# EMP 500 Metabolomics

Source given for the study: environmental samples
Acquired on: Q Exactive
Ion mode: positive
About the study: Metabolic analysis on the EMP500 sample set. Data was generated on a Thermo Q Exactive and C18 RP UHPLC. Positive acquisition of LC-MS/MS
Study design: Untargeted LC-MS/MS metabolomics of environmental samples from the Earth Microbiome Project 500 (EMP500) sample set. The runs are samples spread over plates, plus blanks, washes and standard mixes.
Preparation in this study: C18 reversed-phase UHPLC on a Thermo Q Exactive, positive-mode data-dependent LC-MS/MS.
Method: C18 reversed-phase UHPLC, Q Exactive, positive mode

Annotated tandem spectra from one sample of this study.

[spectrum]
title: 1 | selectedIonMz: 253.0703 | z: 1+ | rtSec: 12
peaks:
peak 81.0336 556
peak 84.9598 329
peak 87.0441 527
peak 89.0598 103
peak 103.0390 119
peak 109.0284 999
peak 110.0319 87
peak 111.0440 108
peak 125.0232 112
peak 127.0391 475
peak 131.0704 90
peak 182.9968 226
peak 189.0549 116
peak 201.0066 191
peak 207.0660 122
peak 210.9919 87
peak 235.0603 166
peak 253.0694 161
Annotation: The ion is C12H13O6+.
Peak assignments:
- 81.0336 C5H5O+
- 87.0441 C4H7O2+
- 89.0598 C4H9O2+
- 103.0390 C4H7O3+
- 109.0284 C6H5O2+
- 111.0440 C6H7O2+
- 125.0232 C6H5O3+
- 127.0391 C6H7O3+
- 189.0549 C11H9O3+ loss of CH2O2 + H2O
- 207.0660 C11H11O4+ loss of CH2O2
- 235.0603 C12H11O5+ loss of H2O
- 253.0694 C12H13O6+ precursor

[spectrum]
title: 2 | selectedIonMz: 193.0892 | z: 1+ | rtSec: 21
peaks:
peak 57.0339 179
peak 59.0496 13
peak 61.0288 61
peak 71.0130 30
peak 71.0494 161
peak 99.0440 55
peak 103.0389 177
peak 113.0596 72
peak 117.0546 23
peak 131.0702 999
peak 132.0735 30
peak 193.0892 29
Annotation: Level 3: related to the [M+H]+ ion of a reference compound, C[S+](C)CCC(O)CC(=O)[O-], with +CH2 (+14.0157 Da). Likely C8H16O3S, observed as [M+H]+. Reads as one more CH2 (methylated form or homolog). The link is tentative.
Peak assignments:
- 57.0339 C3H5O+
- 61.0288 C2H5O2+
- 71.0130 C3H3O2+
- 71.0494 C4H7O+
- 99.0440 C5H7O2+ loss of C3H10OS
- 103.0389 C4H7O3+ loss of C4H10S
- 113.0596 C6H9O2+ loss of C2H8OS
- 117.0546 C5H9O3+ loss of C3H8S
- 131.0702 C6H11O3+ loss of C2H6S
- 193.0892 C8H17O3S+ precursor

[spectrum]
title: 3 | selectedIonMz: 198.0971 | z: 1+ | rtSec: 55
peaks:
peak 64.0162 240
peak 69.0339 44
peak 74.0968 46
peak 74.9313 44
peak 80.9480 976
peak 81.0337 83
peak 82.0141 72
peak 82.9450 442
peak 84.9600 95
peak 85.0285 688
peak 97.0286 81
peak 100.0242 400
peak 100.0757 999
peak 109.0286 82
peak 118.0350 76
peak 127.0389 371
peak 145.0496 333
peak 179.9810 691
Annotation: The ion is C6H16NO6+.
Peak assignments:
- 69.0339 C4H5O+
- 81.0337 C5H5O+
- 85.0285 C4H5O2+
- 97.0286 C5H5O2+
- 109.0286 C6H5O2+ loss of H11NO4
- 127.0389 C6H7O3+ loss of H9NO3
- 145.0496 C6H9O4+ loss of 2 H2O + NH3

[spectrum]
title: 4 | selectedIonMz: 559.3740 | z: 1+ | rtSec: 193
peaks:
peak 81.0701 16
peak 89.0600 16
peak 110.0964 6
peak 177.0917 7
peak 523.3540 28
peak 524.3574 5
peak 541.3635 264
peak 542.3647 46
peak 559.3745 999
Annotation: Ion formula probably C32H51N2O6+.
Ranked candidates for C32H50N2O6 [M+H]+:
- CC1CC(C)CC(C)C(O)C(C#N)=CC=CCC(C2CCCC2C(=O)N2CCOCC2)OC(=O)CC(O)C(C)C1 0.12
- CC1(C)CC(C(CC(=O)O)NC(=O)CON=C2C=C3CCC4C(CCC5(C)C4CCC5(C)O)C3(C)CC2)CCO1 0.04
- other 0.84
Peak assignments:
- 81.0701 C6H9+
- 523.3540 C32H47N2O4+ loss of 2 H2O
- 541.3635 C32H49N2O5+ loss of H2O
- 559.3745 C32H51N2O6+ precursor

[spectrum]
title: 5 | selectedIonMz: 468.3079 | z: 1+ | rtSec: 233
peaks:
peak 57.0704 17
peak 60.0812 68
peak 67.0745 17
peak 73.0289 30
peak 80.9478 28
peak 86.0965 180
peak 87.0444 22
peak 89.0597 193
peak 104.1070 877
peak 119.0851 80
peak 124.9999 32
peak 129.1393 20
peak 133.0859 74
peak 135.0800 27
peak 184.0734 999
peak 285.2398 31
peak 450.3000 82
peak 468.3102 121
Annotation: lysophosphatidylcholine; LPC 14:0; C22H46NO7P; [M+H]+. Branching and the place of the chain on the backbone are not determined.
Peak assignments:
- 60.0812 C3H10N+
- 86.0965 C5H12N+
- 89.0597 C4H9O2+
- 104.1070 C5H14NO+
- 119.0851 C9H11+
- 184.0734 C5H15NO4P+
- 468.3102 C22H47NO7P+ precursor
